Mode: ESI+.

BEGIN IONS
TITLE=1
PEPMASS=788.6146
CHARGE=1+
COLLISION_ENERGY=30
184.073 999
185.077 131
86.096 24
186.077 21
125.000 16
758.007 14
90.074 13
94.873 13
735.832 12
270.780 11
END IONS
PC 36:1, C44H86NO8P, [M+H]+; phosphatidylcholine by its class-specific fragments. Eluted at 15.8 min.
Annotated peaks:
  184.073: C5H15NO4P+

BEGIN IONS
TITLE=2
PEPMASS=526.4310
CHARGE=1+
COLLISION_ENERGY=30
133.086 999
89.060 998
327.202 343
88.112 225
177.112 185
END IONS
Composition C27H60NO8+; not identified further. Class: Organooxygen compounds. Estimated probability 0.94. Eluted at 15.8 min.
Annotated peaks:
  327.202: C14H31O8+

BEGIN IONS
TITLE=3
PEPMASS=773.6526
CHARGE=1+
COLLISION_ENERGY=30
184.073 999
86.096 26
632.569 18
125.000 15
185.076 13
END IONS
Fragments are those of a sphingomyelin. Mass fits SM 39:1;O2, C44H89N2O6P, as [M+H]+. Only the total of carbons and double bonds is known. Eluted at 15.8 min.
Annotated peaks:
  184.073: C5H15NO4P+

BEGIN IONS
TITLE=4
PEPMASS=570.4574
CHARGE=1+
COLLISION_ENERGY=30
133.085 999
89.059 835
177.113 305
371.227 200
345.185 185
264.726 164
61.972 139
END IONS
C29H64NO9+; most likely C29H60O9 as [M+NH4]+. No structure assigned. Class: Organooxygen compounds. Estimated probability 0.93. Eluted at 15.8 min.
Structure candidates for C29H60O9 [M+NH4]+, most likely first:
  CCCCCCCCCCCC(C)OCCOCCOCCOCCOCCOCCOCCOCCO 0.26
  CCCCCCCCCCCCCOCCOCCOCCOCCOCCOCCOCCOCCO 0.14
  CCCCCCCCCCC(CC)OCCOCCOCCOCCOCCOCCOCCOCCO (in silico) 0.04
  CCCCCCC(CCCCCC)OCCOCCOCCOCCOCCOCCOCCOCCO (in silico) 0.03
  something else 0.53
Annotated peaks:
  89.059: C4H9O2+
  133.085: C6H13O3+
  177.113: C8H17O4+
  371.227: C16H35O9+

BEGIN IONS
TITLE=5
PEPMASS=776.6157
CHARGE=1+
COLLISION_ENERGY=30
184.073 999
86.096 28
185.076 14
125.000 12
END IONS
Lipid PC 35:0 (C43H86NO8P, [M+H]+); chains and positions are not fixed. Estimated probability 1.00. Eluted at 15.8 min.
Annotated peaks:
  184.073: C5H15NO4P+

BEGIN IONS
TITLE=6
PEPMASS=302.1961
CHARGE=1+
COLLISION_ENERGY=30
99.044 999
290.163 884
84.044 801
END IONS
Composition C15H28NO5+; not identified further. Estimated probability 0.94. Eluted at 15.8 min.
Annotated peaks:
  84.044: C4H6NO+
  99.044: C5H7O2+

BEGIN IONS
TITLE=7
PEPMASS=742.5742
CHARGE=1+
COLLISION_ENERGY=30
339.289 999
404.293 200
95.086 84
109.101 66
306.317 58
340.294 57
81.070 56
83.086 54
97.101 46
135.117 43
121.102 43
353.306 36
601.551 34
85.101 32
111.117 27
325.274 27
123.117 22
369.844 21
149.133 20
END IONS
Ion formula probably C42H81NO7P+. Eluted at 15.8 min.
Annotated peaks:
  81.070: C6H9+
  83.086: C6H11+
  95.086: C7H11+
  97.101: C7H13+
  109.101: C8H13+
  121.102: C9H13+
  135.117: C10H15+
  339.289: C21H39O3+

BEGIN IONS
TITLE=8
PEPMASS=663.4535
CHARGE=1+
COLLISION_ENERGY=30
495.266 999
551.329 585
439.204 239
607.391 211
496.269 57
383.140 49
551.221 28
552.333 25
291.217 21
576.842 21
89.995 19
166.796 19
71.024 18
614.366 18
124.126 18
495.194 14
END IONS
Neutral formula C42H63O4P ([M+H]+); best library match Tris(2,4-di-tert-butylphenyl)phosphate, SMILES c1(C(C)(C)C)cc(C(C)(C)C)ccc1OP(=O)(Oc1ccc(C(C)(C)C)cc1C(C)(C)C)Oc1ccc(C(C)(C)C)cc1C(C)(C)C. Compound class: Organic phosphoric acids and derivatives. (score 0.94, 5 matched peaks). Eluted at 15.8 min.
Annotated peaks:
  383.140: C22H24O4P+
  495.266: C30H40O4P+
  551.329: C34H48O4P+
  607.391: C38H56O4P+ loss of C4H8

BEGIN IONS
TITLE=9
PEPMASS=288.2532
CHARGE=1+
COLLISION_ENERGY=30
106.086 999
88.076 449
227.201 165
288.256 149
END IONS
[M+H]+ of C16H33NO3: Lauryl diethanolamide, CCCCCCCCCCCC(=O)N(CCO)CCO, or an isomer much like it. Class: Fatty Acyls. Estimated probability 0.99. Eluted at 15.8 min.
Structure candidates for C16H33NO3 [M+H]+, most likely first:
  Lauryl diethanolamide, CCCCCCCCCCCC(=O)N(CCO)CCO 0.16
  something else 0.84
Annotated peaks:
  88.076: C4H10NO+
  106.086: C4H12NO2+
  227.201: C14H27O2+ loss of C2H7NO
  288.256: precursor

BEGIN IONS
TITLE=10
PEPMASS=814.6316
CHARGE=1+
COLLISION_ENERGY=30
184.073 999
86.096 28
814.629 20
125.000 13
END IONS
C46H89NO8P+; most likely C46H88NO8P as [M+H]+. No structure assigned. Class: Glycerophospholipids. Estimated probability 0.95. Eluted at 15.8 min.
Annotated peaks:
  184.073: C5H15NO4P+
  814.629: precursor

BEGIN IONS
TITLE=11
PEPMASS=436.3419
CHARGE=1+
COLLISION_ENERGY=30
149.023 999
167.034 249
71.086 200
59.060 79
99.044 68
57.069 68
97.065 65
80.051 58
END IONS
C26H46NO4+; most likely C26H42O4 as [M+NH4]+. No structure assigned. Class: Benzene and substituted derivatives. Estimated probability 0.96. Eluted at 15.8 min.
Annotated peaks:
  57.069: C4H9+
  71.086: C5H11+
  97.065: C6H9O+
  99.044: C5H7O2+
  149.023: C8H5O3+
  167.034: C8H7O4+

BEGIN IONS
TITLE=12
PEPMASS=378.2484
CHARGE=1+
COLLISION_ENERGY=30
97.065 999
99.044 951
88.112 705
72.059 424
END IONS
Composition C18H36NO7+; not identified further. Estimated probability 0.92. Eluted at 15.8 min.
Annotated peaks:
  88.112: C5H14N+
  97.065: C6H9O+
  99.044: C5H7O2+

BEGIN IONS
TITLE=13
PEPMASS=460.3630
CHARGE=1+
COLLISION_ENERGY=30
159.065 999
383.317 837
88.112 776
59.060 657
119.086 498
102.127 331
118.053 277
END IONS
Composition C25H50NO6+; not identified further. Class: Glycerolipids. Estimated probability 0.97. Eluted at 15.9 min.
Annotated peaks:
  119.086: C9H11+
  159.065: C7H11O4+

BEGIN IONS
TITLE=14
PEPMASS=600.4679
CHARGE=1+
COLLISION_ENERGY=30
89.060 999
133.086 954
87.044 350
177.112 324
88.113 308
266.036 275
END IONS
Composition C30H66NO10+; not identified further. Estimated probability 0.99. Eluted at 15.8 min.
Annotated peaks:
  87.044: C4H7O2+
  89.060: C4H9O2+
  133.086: C6H13O3+
  177.112: C8H17O4+

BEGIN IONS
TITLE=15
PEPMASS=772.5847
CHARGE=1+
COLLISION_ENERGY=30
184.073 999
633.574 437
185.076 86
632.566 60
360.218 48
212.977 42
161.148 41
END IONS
Composition C43H83NO8P+; not identified further. Class: Glycerophospholipids. Estimated probability 0.99. Eluted at 15.8 min.
Annotated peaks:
  184.073: C5H15NO4P+

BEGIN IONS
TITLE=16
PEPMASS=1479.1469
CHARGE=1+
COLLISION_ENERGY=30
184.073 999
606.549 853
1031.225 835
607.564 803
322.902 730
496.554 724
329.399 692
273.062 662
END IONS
Not annotated. Eluted at 15.8 min.

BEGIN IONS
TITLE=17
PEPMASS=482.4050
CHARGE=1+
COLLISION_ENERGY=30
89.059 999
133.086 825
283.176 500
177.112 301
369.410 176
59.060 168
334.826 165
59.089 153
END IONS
C25H56NO7+; most likely C25H52O7 as [M+NH4]+. No structure assigned. Class: Organooxygen compounds. Estimated probability 0.91. Eluted at 15.9 min.
Structure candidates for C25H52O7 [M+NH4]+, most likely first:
  CCCCCCCCCCCCCOCCOCCOCCOCCOCCOCCO 0.28
  CCCCCCCCCCCC(C)OCCOCCOCCOCCOCCOCCO (in silico) 0.06
  something else 0.66

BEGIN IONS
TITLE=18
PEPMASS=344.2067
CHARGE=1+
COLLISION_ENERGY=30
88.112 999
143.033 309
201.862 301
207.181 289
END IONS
Composition C17H30NO6+; not identified further. Another ion of the same compound would help confirm this. Estimated probability 0.91. Eluted at 15.9 min.
Annotated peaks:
  88.112: C5H14N+
  143.033: C6H7O4+

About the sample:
Sample origin: Caenorhabditis elegans
Acquired on: Thermo Orbitrap ID-X Tribrid
Genotype: osm-8(dr170) mutant
Medium: NGM plates with OP50, 51 mM NaCl
Method: positive mode lipidomics, C18
Material: whole worms (day 1 adults)
Time: day 1 adult
Sample metadata: sample source: C.Elegans tissue
Dataset: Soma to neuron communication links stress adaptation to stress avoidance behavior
